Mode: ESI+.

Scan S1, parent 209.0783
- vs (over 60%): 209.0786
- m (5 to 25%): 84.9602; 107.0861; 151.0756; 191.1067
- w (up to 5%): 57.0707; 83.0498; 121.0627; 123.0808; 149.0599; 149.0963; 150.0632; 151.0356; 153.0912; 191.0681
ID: Composition C9H14NaO4+; not identified further. May be an in-source fragment.
Assigned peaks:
  209.0786 C9H14NaO4+ precursor
  191.0681 C9H12NaO3+ loss of H2O
  151.0756 C9H11O2+ loss of H3NaO2
  149.0599 C9H9O2+ loss of H5NaO2
  123.0808 C8H11O+ loss of CH3NaO3
  121.0627 C6H10NaO+ loss of C3H4O3
  107.0861 C8H11+
  83.0498 C5H7O+
  57.0707 C4H9+

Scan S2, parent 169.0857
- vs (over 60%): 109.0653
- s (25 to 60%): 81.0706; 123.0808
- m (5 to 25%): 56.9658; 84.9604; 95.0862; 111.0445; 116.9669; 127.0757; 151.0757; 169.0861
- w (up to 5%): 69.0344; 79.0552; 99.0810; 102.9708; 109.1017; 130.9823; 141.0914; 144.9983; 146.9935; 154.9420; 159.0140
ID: C9H13O3+; most likely C9H12O3 as [M+H]+. No structure assigned.
Ranked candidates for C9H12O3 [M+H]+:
  3-methyl-2-(3-oxobutyl)-2H-furan-5-one, CC(=O)CCC1OC(=O)C=C1C, p=0.18
  3,5-dimethyl-5-(2-oxopropyl)furan-2-one, CC(=O)CC1(C)C=C(C)C(=O)O1, p=0.14
  CC(=O)CCC1=C(C)COC1=O (in silico), p=0.07
  CC(=O)CC1OC(=O)C(C)=C1C (in silico), p=0.03
  other, p=0.58
Assigned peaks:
  169.0861 C9H13O3+ precursor
  151.0757 C9H11O2+ loss of H2O
  127.0757 C7H11O2+ loss of C2H2O
  123.0808 C8H11O+ loss of CH2O2
  111.0445 C6H7O2+ loss of C3H6O
  109.0653 C7H9O+ loss of C2H4O2
  95.0862 C7H11+ loss of C2H2O3
  81.0706 C6H9+ loss of C3H4O3
  79.0552 C6H7+ loss of C3H6O3

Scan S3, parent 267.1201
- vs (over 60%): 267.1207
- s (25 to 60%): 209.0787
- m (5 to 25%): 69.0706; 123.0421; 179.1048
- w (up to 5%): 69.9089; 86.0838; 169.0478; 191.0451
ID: Composition C12H20NaO5+; not identified further.
Assigned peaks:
  267.1207 C12H20NaO5+ precursor
  209.0787 C9H14NaO4+ loss of C3H6O
  179.1048 C9H16NaO2+ loss of C3H4O3
  169.0478 C6H10NaO4+ loss of C6H10O
  123.0421 C5H8NaO2+
  69.0706 C5H9+

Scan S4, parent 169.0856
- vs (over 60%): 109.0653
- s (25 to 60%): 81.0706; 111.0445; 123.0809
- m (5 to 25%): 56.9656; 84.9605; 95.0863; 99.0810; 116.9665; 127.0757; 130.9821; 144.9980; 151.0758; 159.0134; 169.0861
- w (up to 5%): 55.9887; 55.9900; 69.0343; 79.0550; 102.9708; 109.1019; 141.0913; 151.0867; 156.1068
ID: C9H13O3+; most likely C9H12O3 as [M+H]+. No structure assigned.
Ranked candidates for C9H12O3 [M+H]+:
  3-methyl-2-(3-oxobutyl)-2H-furan-5-one, CC(=O)CCC1OC(=O)C=C1C, p=0.18
  3,5-dimethyl-5-(2-oxopropyl)furan-2-one, CC(=O)CC1(C)C=C(C)C(=O)O1, p=0.14
  CC(=O)CCC1=C(C)COC1=O (in silico), p=0.07
  CC(=O)CC1OC(=O)C(C)=C1C (in silico), p=0.03
  other, p=0.58
Assigned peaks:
  169.0861 C9H13O3+ precursor
  151.0758 C9H11O2+ loss of H2O
  141.0913 C8H13O2+ loss of CO
  127.0757 C7H11O2+ loss of C2H2O
  123.0809 C8H11O+ loss of CH2O2
  111.0445 C6H7O2+ loss of C3H6O
  109.0653 C7H9O+ loss of C2H4O2
  99.0810 C6H11O+ loss of C3H2O2
  95.0863 C7H11+ loss of C2H2O3
  81.0706 C6H9+ loss of C3H4O3
  79.0550 C6H7+ loss of C3H6O3
  69.0343 C4H5O+

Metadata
MS platform: Q Exactive
Preparation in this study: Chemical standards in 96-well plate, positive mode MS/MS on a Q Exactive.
Sample metadata: run type: standard; method: positive mode, Q Exactive
Dataset: MSMS-Chooser - GNPS00003
